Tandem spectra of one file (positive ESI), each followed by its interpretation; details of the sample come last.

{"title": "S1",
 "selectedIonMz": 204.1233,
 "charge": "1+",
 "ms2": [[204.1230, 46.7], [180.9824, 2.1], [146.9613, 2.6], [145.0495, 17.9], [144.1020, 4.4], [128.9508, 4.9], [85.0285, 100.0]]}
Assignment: Composition C9H18NO4+; not identified further. Class: Carboxylic acids and derivatives. Retention 22 s.
Peaks: m/z 204.1230 precursor; m/z 145.0495 C6H9O4+ loss of C3H9N; m/z 144.1020 C7H14NO2+ loss of C2H4O2; m/z 85.0285 C4H5O2+

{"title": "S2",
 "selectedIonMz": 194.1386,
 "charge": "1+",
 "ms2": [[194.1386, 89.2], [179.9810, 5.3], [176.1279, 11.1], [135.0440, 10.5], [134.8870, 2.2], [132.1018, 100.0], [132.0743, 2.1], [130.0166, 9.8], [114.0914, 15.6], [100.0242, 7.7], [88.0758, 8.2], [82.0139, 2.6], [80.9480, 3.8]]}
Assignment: Likely formula C8H19NO4 ([M+H]+, ion C8H20NO4+). Retention 22 s.
Peaks: m/z 194.1386 precursor; m/z 176.1279 C8H18NO3+ loss of H2O; m/z 132.1018 C6H14NO2+ loss of C2H6O2; m/z 114.0914 C6H12NO+ loss of C2H8O3; m/z 88.0758 C4H10NO+
Structure candidates for C8H19NO4 [M+H]+, most likely first: 0.35 2-[2-(2-hydroxyethoxy)ethyl-(2-hydroxyethyl)amino]ethanol, OCCOCCN(CCO)CCO; 0.65 something else

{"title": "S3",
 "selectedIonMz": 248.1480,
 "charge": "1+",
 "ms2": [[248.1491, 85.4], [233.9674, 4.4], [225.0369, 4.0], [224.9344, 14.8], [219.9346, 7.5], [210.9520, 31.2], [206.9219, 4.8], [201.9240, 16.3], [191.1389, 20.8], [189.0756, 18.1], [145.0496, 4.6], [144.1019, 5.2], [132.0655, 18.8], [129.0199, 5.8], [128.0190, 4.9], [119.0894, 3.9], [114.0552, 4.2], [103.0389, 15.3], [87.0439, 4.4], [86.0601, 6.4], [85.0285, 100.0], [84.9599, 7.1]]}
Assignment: [M+H]+ of CAR 4:0;O, C11H21NO5 (rule-based lipid annotation). Retention 24 s.
Peaks: m/z 248.1491 precursor; m/z 189.0756 C8H13O5+ loss of C3H9N; m/z 145.0496 C6H9O4+; m/z 144.1019 C7H14NO2+; m/z 132.0655 C5H10NO3+; m/z 114.0552 C5H8NO2+; m/z 103.0389 C4H7O3+; m/z 87.0439 C4H7O2+; m/z 86.0601 C4H8NO+; m/z 85.0285 C4H5O2+

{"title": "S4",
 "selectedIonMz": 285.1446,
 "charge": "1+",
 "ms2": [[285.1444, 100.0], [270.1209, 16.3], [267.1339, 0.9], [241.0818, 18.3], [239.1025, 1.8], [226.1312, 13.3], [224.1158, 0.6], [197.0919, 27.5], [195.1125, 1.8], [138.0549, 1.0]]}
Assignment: [M+H]+, C13H20N2O5, CC=CNC1=C(OC)C(=NCC(=O)O)CC(O)(CO)C1, Palythene [level 2] The isomer CCC=NC1=C(OC)C(=NCC(=O)O)CC(O)(CO)C1 fits about as well. Class: Organic acids and derivatives / Carboxylic acids and derivatives. Retention 30 s.
Peaks: m/z 285.1444 precursor; m/z 270.1209 C12H18N2O5+•; m/z 267.1339 C13H19N2O4+ loss of H2O; m/z 241.0818 C10H13N2O5+ loss of C3H8; m/z 239.1025 C11H15N2O4+ loss of C2H6O; m/z 226.1312 C11H18N2O3+•; m/z 197.0919 C9H13N2O3+ loss of C4H8O2; m/z 195.1125 C10H15N2O2+ loss of C3H6O3; m/z 138.0549 C7H8NO2+

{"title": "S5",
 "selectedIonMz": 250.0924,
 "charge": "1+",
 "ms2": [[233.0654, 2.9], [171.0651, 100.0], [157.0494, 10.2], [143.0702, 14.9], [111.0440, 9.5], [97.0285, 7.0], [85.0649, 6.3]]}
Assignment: Likely formula C9H12O7 ([M+NH4]+, ion C9H16NO7+). Retention 135 s.
Peaks: m/z 171.0651 C8H11O4+ loss of CH5NO3; m/z 157.0494 C7H9O4+ loss of C2H7NO3; m/z 143.0702 C7H11O3+; m/z 111.0440 C6H7O2+; m/z 97.0285 C5H5O2+; m/z 85.0649 C5H9O+

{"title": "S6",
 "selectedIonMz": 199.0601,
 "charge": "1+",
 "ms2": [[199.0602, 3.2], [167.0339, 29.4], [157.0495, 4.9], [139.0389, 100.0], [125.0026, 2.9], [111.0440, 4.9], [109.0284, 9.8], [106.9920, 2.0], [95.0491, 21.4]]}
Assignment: Composition C9H11O5+; not identified further. Retention 139 s.
Peaks: m/z 199.0602 precursor; m/z 167.0339 C8H7O4+ loss of CH4O; m/z 157.0495 C7H9O4+ loss of C2H2O; m/z 139.0389 C7H7O3+ loss of C2H4O2; m/z 111.0440 C6H7O2+ loss of C3H4O3; m/z 109.0284 C6H5O2+ loss of C3H6O3; m/z 95.0491 C6H7O+

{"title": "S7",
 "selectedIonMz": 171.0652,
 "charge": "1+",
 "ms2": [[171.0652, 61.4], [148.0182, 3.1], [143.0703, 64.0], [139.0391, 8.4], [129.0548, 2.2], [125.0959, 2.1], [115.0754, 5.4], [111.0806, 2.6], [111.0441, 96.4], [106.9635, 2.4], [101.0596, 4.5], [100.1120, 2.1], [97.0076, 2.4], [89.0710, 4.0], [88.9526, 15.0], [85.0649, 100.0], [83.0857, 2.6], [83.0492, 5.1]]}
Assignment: Composition C8H11O4+; not identified further. May be an in-source fragment. Retention 140 s.
Peaks: m/z 171.0652 precursor; m/z 143.0703 C7H11O3+ loss of CO; m/z 139.0391 C7H7O3+ loss of CH4O; m/z 115.0754 C6H11O2+ loss of C2O2; m/z 111.0441 C6H7O2+ loss of C2H4O2; m/z 101.0596 C5H9O2+ loss of C3H2O2; m/z 85.0649 C5H9O+ loss of C3H2O3; m/z 83.0492 C5H7O+ loss of C3H4O3

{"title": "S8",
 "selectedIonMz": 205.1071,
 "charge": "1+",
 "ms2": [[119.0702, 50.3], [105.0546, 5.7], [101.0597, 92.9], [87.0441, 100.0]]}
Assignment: Likely formula C9H16O5 ([M+H]+, ion C9H17O5+). Retention 156 s.
Peaks: m/z 119.0702 C5H11O3+ loss of C4H6O2; m/z 105.0546 C4H9O3+; m/z 101.0597 C5H9O2+; m/z 87.0441 C4H7O2+

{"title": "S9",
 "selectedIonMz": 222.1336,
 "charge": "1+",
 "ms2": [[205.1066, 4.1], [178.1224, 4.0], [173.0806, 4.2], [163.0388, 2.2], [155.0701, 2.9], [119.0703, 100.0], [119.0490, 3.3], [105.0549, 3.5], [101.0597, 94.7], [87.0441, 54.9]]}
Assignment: Composition C9H20NO5+; not identified further. Retention 156 s.
Peaks: m/z 205.1066 C9H17O5+ loss of NH3; m/z 173.0806 C8H13O4+ loss of CH7NO; m/z 119.0703 C5H11O3+; m/z 101.0597 C5H9O2+; m/z 87.0441 C4H7O2+

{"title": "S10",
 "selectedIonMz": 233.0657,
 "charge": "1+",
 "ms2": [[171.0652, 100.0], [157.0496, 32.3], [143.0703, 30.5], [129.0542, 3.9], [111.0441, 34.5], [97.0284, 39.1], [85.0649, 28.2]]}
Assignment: Composition C9H13O7+; not identified further. Retention 157 s.
Peaks: m/z 171.0652 C8H11O4+ loss of CH2O3; m/z 157.0496 C7H9O4+ loss of C2H4O3; m/z 143.0703 C7H11O3+ loss of C2H2O4; m/z 111.0441 C6H7O2+; m/z 97.0284 C5H5O2+; m/z 85.0649 C5H9O+

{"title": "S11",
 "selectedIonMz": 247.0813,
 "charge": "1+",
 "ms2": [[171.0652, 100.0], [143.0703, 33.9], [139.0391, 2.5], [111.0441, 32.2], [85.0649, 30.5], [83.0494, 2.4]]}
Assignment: Best ion formula, uncertain: C10H15O7+. Retention 157 s.
Peaks: m/z 171.0652 C8H11O4+ loss of C2H4O3; m/z 143.0703 C7H11O3+; m/z 111.0441 C6H7O2+; m/z 85.0649 C5H9O+
Structure candidates for C10H14O7 [M+H]+, most likely first: 0.27 1-O-acetyl 6-O-methoxycarbonyl hexanedioate, COC(=O)OC(=O)CCCCC(=O)OC(C)=O; 0.11 CC(=O)OC1COC2C(OCC(=O)O)COC12; 0.06 CC(=O)OCC1OCOC2C1OC1OCOC12; 0.56 something else

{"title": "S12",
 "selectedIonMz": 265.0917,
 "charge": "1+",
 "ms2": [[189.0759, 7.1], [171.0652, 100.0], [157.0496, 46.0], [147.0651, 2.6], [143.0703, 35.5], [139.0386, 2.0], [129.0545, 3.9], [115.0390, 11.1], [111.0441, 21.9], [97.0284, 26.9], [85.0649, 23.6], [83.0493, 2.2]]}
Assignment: Likely formula C10H16O8 ([M+H]+, ion C10H17O8+). Retention 159 s.
Peaks: m/z 189.0759 C8H13O5+ loss of C2H4O3; m/z 171.0652 C8H11O4+ loss of C2H6O4; m/z 157.0496 C7H9O4+; m/z 143.0703 C7H11O3+; m/z 115.0390 C5H7O3+; m/z 111.0441 C6H7O2+; m/z 97.0284 C5H5O2+; m/z 85.0649 C5H9O+

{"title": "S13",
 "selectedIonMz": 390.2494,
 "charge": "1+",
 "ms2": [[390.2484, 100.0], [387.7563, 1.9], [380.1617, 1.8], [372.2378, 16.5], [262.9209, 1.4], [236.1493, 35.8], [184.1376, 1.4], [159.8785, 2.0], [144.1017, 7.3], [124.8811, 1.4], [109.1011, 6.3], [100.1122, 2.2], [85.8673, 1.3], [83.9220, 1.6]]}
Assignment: Best formula C19H35NO7 as [M+H]+; not identified further. Retention 164 s.
Peaks: m/z 390.2484 precursor; m/z 372.2378 C19H34NO6+ loss of H2O; m/z 236.1493 C10H22NO5+; m/z 144.1017 C7H14NO2+; m/z 109.1011 C8H13+; m/z 100.1122 C6H14N+

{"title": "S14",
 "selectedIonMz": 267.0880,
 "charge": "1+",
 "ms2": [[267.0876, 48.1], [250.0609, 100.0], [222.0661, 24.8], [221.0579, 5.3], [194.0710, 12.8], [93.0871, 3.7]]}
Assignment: Likely formula C14H10N4O2 ([M+H]+, ion C14H11N4O2+). Retention 168 s.
Peaks: m/z 267.0876 precursor; m/z 250.0609 C14H8N3O2+ loss of NH3; m/z 222.0661 C13H8N3O+ loss of CH3NO; m/z 194.0710 C12H8N3+ loss of C2H3NO2

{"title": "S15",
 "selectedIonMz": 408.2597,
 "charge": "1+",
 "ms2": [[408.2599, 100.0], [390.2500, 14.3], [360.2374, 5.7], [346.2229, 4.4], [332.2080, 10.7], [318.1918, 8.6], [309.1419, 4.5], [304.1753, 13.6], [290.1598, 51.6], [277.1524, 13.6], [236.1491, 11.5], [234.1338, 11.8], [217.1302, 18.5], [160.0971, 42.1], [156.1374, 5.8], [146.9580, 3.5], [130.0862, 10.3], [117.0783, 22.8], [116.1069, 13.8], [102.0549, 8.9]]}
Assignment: The ion is best explained as C19H38NO8+. Retention 172 s.
Peaks: m/z 408.2599 precursor; m/z 390.2500 C19H36NO7+ loss of H2O; m/z 360.2374 C18H34NO6+ loss of CH4O2; m/z 346.2229 C17H32NO6+ loss of C2H6O2; m/z 332.2080 C16H30NO6+ loss of C3H8O2; m/z 318.1918 C15H28NO6+ loss of C4H10O2; m/z 304.1753 C14H26NO6+; m/z 290.1598 C13H24NO6+; m/z 236.1491 C10H22NO5+; m/z 234.1338 C10H20NO5+; m/z 160.0971 C7H14NO3+; m/z 156.1374 C9H18NO+; m/z 130.0862 C6H12NO2+; m/z 116.1069 C6H14NO+; m/z 102.0549 C4H8NO2+

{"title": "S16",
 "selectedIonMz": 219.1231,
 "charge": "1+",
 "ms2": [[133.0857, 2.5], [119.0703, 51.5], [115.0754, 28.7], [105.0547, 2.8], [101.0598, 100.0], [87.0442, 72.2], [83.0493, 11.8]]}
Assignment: Likely formula C10H18O5 ([M+H]+, ion C10H19O5+). Retention 177 s.
Peaks: m/z 119.0703 C5H11O3+; m/z 115.0754 C6H11O2+; m/z 101.0598 C5H9O2+; m/z 87.0442 C4H7O2+; m/z 83.0493 C5H7O+
Structure candidates for C10H18O5 [M+H]+, most likely first: 0.13 3-(3-hydroxypentanoyloxy)pentanoic acid, CCC(O)CC(=O)OC(CC)CC(=O)O; 0.12 3-(3-hydroxyhexanoyloxy)butanoic acid, CCCC(O)CC(=O)OC(C)CC(=O)O; 0.75 something else

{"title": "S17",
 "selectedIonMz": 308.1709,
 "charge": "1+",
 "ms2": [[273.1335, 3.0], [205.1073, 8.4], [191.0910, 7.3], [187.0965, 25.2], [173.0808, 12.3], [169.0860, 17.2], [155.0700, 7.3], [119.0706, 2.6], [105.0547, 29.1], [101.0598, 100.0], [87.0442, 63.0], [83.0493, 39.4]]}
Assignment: Composition C13H26NO7+; not identified further. Retention 185 s.
Peaks: m/z 205.1073 C9H17O5+; m/z 191.0910 C8H15O5+; m/z 187.0965 C9H15O4+; m/z 173.0808 C8H13O4+; m/z 169.0860 C9H13O3+; m/z 155.0700 C8H11O3+; m/z 105.0547 C4H9O3+; m/z 101.0598 C5H9O2+; m/z 87.0442 C4H7O2+; m/z 83.0493 C5H7O+

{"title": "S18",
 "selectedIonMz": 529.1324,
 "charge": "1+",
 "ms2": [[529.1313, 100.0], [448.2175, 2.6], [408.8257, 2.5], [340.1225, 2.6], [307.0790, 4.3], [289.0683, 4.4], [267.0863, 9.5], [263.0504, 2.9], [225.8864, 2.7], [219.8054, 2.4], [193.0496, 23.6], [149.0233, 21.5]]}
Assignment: Likely formula C24H26O12 ([M+Na]+, ion C24H26NaO12+). Retention 187 s.
Peaks: m/z 529.1313 precursor; m/z 307.0790 C13H16NaO7+; m/z 289.0683 C13H14NaO6+; m/z 267.0863 C13H15O6+; m/z 193.0496 C10H9O4+; m/z 149.0233 C8H5O3+

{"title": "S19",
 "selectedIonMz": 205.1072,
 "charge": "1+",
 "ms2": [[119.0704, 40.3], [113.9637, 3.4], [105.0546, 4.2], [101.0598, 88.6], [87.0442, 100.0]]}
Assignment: Composition C9H17O5+; not identified further. Retention 192 s.
Peaks: m/z 119.0704 C5H11O3+ loss of C4H6O2; m/z 105.0546 C4H9O3+; m/z 101.0598 C5H9O2+; m/z 87.0442 C4H7O2+

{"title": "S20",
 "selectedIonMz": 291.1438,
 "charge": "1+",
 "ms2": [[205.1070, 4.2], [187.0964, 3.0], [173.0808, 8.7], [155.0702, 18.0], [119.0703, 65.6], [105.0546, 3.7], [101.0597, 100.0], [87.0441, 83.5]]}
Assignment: Likely formula C13H22O7 ([M+H]+, ion C13H23O7+). Retention 192 s.
Peaks: m/z 205.1070 C9H17O5+ loss of C4H6O2; m/z 173.0808 C8H13O4+; m/z 155.0702 C8H11O3+; m/z 119.0703 C5H11O3+; m/z 101.0597 C5H9O2+; m/z 87.0441 C4H7O2+
Structure candidates for C13H22O7 [M+H]+, most likely first: 0.31 COC(=O)CC(C)OC(=O)CC(C)OC(=O)CC(C)O; 0.69 something else

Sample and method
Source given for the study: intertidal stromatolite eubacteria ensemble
Acquired on: Q Exactive
Preparation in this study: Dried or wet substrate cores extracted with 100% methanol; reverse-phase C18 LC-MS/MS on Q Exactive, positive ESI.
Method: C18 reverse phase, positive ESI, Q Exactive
Material: stromatolite substrate core
Extract: methanol (100%)
Core depth: top
Study: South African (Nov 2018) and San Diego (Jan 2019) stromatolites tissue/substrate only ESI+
